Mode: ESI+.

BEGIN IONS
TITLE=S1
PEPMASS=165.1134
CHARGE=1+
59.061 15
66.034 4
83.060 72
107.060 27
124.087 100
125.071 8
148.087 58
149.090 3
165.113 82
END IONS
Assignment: The ion is C8H13N4+. (p = 1.00). Observed at 350 s.
Fragment ions: 165.113 C8H13N4+ precursor; 148.087 C8H10N3+ loss of NH3; 124.087 C6H10N3+ loss of C2H3N; 107.060 C6H7N2+ loss of C2H6N2; 83.060 C4H7N2+ loss of C4H6N2; 66.034 C4H4N+ loss of C4H9N3; 59.061 C2H7N2+

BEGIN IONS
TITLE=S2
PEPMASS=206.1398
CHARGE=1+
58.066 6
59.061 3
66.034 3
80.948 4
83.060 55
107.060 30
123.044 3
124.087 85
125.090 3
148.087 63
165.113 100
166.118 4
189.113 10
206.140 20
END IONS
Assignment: The ion is C10H16N5+. (p = 1.00). Observed at 351 s.
Fragment ions: 206.140 C10H16N5+ precursor; 189.113 C10H13N4+ loss of NH3; 165.113 C8H13N4+ loss of C2H3N; 148.087 C8H10N3+ loss of C2H6N2; 124.087 C6H10N3+ loss of C4H6N2; 107.060 C6H7N2+ loss of C4H9N3; 83.060 C4H7N2+; 58.066 C3H8N+

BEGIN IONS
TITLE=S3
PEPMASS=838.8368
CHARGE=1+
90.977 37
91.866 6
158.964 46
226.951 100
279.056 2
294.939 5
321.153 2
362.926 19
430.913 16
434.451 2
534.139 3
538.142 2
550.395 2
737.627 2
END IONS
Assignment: Unassigned. Observed at 353 s.

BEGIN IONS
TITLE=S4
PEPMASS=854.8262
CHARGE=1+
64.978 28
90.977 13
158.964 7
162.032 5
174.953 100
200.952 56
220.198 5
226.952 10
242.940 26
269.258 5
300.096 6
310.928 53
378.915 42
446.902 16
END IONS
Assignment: Not annotated. Observed at 353 s.

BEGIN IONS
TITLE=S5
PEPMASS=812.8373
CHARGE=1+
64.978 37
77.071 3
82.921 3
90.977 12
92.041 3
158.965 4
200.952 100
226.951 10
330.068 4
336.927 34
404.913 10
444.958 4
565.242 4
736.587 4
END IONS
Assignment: Unassigned. Observed at 354 s.

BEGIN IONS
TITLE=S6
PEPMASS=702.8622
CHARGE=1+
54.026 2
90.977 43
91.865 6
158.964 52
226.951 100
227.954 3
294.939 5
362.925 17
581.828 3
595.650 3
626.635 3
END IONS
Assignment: Not annotated. Observed at 356 s.

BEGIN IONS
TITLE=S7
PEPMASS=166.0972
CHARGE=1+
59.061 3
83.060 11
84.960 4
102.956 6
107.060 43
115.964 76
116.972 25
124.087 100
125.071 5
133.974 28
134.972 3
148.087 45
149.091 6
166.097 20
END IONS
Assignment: C8H12N3O+; most likely C8H11N3O as [M+H]+. No structure assigned. (p = 0.93). Observed at 361 s.
Fragment ions: 166.097 C8H12N3O+ precursor; 148.087 C8H10N3+ loss of H2O; 125.071 C6H9N2O+ loss of C2H3N; 124.087 C6H10N3+ loss of C2H2O; 107.060 C6H7N2+ loss of C2H5NO; 83.060 C4H7N2+ loss of C4H5NO

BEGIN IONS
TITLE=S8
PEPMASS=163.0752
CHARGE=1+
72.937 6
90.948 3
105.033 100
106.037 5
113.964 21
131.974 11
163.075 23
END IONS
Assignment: The ion is C10H11O2+. (p = 0.92). Observed at 391 s.
Structure candidates, most likely first: Benzoylacetone, CC(=O)CC(=O)c1ccccc1 as [M+H]+: 30%; Allyl benzoate, C=CCOC(=O)c1ccccc1 as [M+H]+: 6%; 2-hydroxypropyl benzoate, CC(O)COC(=O)c1ccccc1 as [M+H-H2O]+: 5%; 3-hydroxypropyl benzoate, O=C(OCCCO)c1ccccc1 as [M+H-H2O]+: 3%; not listed: 56%
Fragment ions: 163.075 C10H11O2+ precursor; 105.033 C7H5O+ loss of C3H6O

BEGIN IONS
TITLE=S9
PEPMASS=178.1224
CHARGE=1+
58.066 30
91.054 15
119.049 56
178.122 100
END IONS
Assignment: The ion is C11H16NO+. Class: Benzene and substituted derivatives. (p = 1.00). Observed at 585 s.
Structure candidates for C11H16NO [M]+, most likely first: (3-formylphenyl)methyl-trimethylazanium, C[N+](C)(C)Cc1cccc(C=O)c1: 18%; (2-formylphenyl)methyl-trimethylazanium, C[N+](C)(C)Cc1ccccc1C=O: 18%; trimethyl(phenacyl)azanium, C[N+](C)(C)CC(=O)c1ccccc1: 16%; (4-formylphenyl)methyl-trimethylazanium, C[N+](C)(C)Cc1ccc(C=O)cc1: 4%; not listed: 44%
Fragment ions: 178.122 C11H16NO+ precursor; 119.049 C8H7O+ loss of C3H9N; 91.054 C7H7+ loss of C4H9NO; 58.066 C3H8N+

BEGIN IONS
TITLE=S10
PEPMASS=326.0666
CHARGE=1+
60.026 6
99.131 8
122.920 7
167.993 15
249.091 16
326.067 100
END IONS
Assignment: Unknown. Observed at 603 s.

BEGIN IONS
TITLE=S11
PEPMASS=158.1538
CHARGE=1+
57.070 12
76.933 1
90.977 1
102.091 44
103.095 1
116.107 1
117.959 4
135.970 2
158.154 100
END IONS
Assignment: C9H20NO+; most likely C9H19NO as [M+H]+. No structure assigned. (p = 0.97). Observed at 619 s.
Fragment ions: 158.154 C9H20NO+ precursor; 102.091 C5H12NO+ loss of C4H8; 57.070 C4H9+

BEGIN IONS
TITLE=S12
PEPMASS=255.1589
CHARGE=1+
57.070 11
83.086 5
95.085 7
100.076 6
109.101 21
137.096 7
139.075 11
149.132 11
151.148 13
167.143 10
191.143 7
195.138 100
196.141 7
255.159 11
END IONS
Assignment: The ion is C14H23O4+. (p = 0.99). Observed at 620 s.
Fragment ions: 255.159 C14H23O4+ precursor; 195.138 C12H19O2+ loss of C2H4O2; 191.143 C13H19O+ loss of CH2O2 + H2O; 167.143 C11H19O+ loss of C3H4O3; 151.148 C11H19+; 149.132 C11H17+; 139.075 C8H11O2+; 137.096 C9H13O+; 109.101 C8H13+; 95.085 C7H11+; 83.086 C6H11+; 57.070 C4H9+

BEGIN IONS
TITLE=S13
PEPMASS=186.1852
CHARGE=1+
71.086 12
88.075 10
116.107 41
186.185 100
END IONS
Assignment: C11H24NO+; most likely C11H23NO as [M+H]+. No structure assigned. (p = 0.99). Observed at 628 s.
Structure candidates for C11H23NO [M+H]+, most likely first: N-[(2S)-2-methylbutyl]hexanamide, CCCCCC(=O)NCC(C)CC: 28%; N-pentylhexanamide, CCCCCNC(=O)CCCCC: 4%; CCC(C)CNC(=O)C(C)C(C)C (in silico): 3%; not listed: 65%
Fragment ions: 186.185 C11H24NO+ precursor; 116.107 C6H14NO+ loss of C5H10; 88.075 C4H10NO+ loss of C7H14; 71.086 C5H11+

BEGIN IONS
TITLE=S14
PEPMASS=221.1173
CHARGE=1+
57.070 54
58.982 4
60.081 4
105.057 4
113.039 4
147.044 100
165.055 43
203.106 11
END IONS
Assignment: The ion is C13H17O3+. Class: Cinnamic acids and derivatives. (p = 1.00). Observed at 629 s.
Fragment ions: 203.106 C13H15O2+ loss of H2O; 165.055 C9H9O3+ loss of C4H8; 147.044 C9H7O2+ loss of C4H10O; 113.039 C9H5+; 57.070 C4H9+

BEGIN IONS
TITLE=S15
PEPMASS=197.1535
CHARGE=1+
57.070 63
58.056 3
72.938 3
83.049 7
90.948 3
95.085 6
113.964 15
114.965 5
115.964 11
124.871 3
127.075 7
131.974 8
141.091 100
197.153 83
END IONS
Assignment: C12H21O2+; most likely C12H20O2 as [M+H]+. No structure assigned. (p = 0.96). Observed at 630 s.
Structure candidates for C12H20O2 [M+H]+, most likely first: 2-tert-butyl-5,5-dimethylcyclohexane-1,3-dione, CC1(C)CC(=O)C(C(C)(C)C)C(=O)C1: 26%; 5,5-dimethyl-3-(2-methylpropoxy)cyclohex-2-en-1-one, CC(C)COC1=CC(=O)CC(C)(C)C1: 6%; not listed: 68%
Fragment ions: 197.153 C12H21O2+ precursor; 141.091 C8H13O2+ loss of C4H8; 127.075 C7H11O2+ loss of C5H10; 95.085 C7H11+; 83.049 C5H7O+; 57.070 C4H9+

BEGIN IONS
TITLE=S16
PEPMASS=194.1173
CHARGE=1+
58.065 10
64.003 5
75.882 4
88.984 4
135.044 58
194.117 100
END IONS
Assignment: C11H16NO2+; most likely C11H15NO2 as [M+H]+. No structure assigned. (p = 0.92). Observed at 685 s.
Structure candidates for C11H15NO2 [M+H]+, most likely first: 1,3-Benzodioxolylbutanamine, CCC(N)Cc1ccc2c(c1)OCO2: 13%; CNC(C)Cc1cccc(C(=O)O)c1 (in silico): 7%; not listed: 80%
Fragment ions: 194.117 C11H16NO2+ precursor; 135.044 C8H7O2+ loss of C3H9N; 58.065 C3H8N+

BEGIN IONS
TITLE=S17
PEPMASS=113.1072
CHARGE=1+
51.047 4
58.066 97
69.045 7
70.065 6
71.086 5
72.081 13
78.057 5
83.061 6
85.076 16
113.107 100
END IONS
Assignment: C6H13N2+; most likely C6H12N2 as [M+H]+. No structure assigned. (p = 0.86). Observed at 797 s.
Fragment ions: 113.107 C6H13N2+ precursor; 85.076 C4H9N2+ loss of C2H4; 83.061 C4H7N2+ loss of C2H6; 72.081 C4H10N+ loss of C2H3N; 71.086 C5H11+ loss of CH2N2; 70.065 C4H8N+ loss of C2H5N; 69.045 C3H5N2+ loss of C3H8; 58.066 C3H8N+ loss of C3H5N

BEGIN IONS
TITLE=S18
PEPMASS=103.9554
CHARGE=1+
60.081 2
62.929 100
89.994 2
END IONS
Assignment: Not annotated. Observed at 813 s.

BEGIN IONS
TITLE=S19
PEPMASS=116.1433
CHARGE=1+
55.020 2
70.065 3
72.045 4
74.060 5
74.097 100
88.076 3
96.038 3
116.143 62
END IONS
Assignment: C7H18N+; most likely C7H17N as [M+H]+. No structure assigned. Class: Organonitrogen compounds. (p = 0.95). Observed at 819 s.
Fragment ions: 116.143 C7H18N+ precursor; 74.097 C4H12N+ loss of C3H6

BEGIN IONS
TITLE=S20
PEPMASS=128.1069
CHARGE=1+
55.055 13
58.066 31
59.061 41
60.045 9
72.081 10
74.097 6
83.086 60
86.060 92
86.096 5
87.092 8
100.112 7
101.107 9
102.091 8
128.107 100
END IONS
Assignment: The ion is C7H14NO+. (p = 1.00). Observed at 829 s.
Fragment ions: 128.107 C7H14NO+ precursor; 102.091 C5H12NO+ loss of C2H2; 100.112 C6H14N+ loss of CO; 86.096 C5H12N+ loss of C2H2O; 86.060 C4H8NO+ loss of C3H6; 83.086 C6H11+ loss of CH3NO; 74.097 C4H12N+ loss of C3H2O; 72.081 C4H10N+ loss of C3H4O; 60.045 C2H6NO+ loss of C5H8; 58.066 C3H8N+ loss of C4H6O; 55.055 C4H7+ loss of C3H7NO

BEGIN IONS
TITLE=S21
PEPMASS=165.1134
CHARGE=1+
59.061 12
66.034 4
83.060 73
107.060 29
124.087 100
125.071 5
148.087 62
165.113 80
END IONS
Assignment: The ion is C8H13N4+. (p = 1.00). Observed at 830 s.
Fragment ions: 165.113 C8H13N4+ precursor; 148.087 C8H10N3+ loss of NH3; 124.087 C6H10N3+ loss of C2H3N; 107.060 C6H7N2+ loss of C2H6N2; 83.060 C4H7N2+ loss of C4H6N2; 66.034 C4H4N+ loss of C4H9N3; 59.061 C2H7N2+

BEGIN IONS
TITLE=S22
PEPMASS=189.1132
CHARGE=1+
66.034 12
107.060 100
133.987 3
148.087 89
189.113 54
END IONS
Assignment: The ion is C10H13N4+. (p = 1.00). Observed at 832 s.
Fragment ions: 189.113 C10H13N4+ precursor; 148.087 C8H10N3+ loss of C2H3N; 107.060 C6H7N2+ loss of C4H6N2; 66.034 C4H4N+

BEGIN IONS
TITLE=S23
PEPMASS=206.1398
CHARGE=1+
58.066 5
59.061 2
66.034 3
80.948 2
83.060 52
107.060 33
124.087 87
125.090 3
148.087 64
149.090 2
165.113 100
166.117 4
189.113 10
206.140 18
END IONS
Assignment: The ion is C10H16N5+. (p = 1.00). Observed at 832 s.
Fragment ions: 206.140 C10H16N5+ precursor; 189.113 C10H13N4+ loss of NH3; 165.113 C8H13N4+ loss of C2H3N; 148.087 C8H10N3+ loss of C2H6N2; 124.087 C6H10N3+ loss of C4H6N2; 107.060 C6H7N2+ loss of C4H9N3; 83.060 C4H7N2+; 58.066 C3H8N+

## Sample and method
Acquired on: Q Exactive
Run type: blank
Method: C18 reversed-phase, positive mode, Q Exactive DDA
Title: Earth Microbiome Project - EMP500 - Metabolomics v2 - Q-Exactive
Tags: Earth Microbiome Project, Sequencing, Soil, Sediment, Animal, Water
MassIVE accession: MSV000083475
